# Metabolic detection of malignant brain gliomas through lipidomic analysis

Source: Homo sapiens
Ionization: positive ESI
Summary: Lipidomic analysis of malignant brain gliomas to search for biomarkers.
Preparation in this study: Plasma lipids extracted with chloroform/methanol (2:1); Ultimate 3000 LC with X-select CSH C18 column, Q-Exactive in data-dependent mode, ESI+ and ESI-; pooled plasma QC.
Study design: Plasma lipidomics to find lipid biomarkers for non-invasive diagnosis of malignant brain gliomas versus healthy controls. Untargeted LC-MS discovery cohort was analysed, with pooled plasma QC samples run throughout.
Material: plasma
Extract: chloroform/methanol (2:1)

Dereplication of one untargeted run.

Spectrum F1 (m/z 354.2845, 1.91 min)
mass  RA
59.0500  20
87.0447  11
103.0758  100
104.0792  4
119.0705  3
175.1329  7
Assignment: Main product ions: 175.1329 C9H19O3+, 103.0758 C5H11O2+, 87.0447 C4H7O2+, 59.0500 C3H7O+. C17H40NO6+; most likely C17H36O6 as [M+NH4]+. No structure assigned. Estimated probability 0.95.
Ranked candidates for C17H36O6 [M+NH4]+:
  CCCCOCCOCCOCOCCOCCOCCCC 0.42
  something else 0.58

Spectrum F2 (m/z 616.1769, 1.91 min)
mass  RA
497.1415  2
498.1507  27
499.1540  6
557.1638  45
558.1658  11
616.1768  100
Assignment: No confident match or formula.

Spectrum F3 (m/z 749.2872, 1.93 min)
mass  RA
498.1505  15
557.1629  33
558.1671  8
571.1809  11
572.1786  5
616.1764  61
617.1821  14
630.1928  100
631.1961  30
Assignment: Not annotated.

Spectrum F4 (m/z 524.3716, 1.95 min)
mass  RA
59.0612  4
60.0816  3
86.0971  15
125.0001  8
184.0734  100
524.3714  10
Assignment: Peaks explained: 184.0734 C5H15NO4P+, 125.0001 C2H6O4P+, 86.0971 C5H12N+. Lipid: LPC 18:0 (C26H54NO7P, [M+H]+).

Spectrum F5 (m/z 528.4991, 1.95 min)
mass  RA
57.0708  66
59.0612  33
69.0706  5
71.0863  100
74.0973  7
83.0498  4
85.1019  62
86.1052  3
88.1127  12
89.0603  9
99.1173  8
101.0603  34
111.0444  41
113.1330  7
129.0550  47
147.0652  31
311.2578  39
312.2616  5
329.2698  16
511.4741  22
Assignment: Composition C32H66NO4+; not identified further. Estimated probability 0.95.

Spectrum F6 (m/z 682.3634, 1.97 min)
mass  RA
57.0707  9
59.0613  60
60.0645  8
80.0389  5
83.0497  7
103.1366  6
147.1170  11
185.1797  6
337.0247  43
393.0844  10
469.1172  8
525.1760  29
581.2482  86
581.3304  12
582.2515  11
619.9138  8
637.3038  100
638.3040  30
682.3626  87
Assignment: Formula only (level 4): C37H44FN9O3, [M+H]+.

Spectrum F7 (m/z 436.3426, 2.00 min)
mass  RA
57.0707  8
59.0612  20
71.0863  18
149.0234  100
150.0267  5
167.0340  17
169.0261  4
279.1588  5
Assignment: Assigned ions: 167.0340 C8H7O4+, 149.0234 C8H5O3+, 71.0863 C5H11+, 57.0707 C4H9+. C26H46NO4+; most likely C26H42O4 as [M+NH4]+. No structure assigned. Likely class: Benzene and substituted derivatives. Estimated probability 0.95.

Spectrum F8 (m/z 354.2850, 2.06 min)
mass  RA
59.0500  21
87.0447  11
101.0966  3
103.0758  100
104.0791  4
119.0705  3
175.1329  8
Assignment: Fragments: 103.0758 C5H11O2+, 59.0500 C3H7O+. C17H40NO6+; most likely C17H36O6 as [M+NH4]+. No structure assigned. Estimated probability 0.95.
Ranked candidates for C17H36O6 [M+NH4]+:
  CCCCOCCOCCOCOCCOCCOCCCC 0.42
  something else 0.58
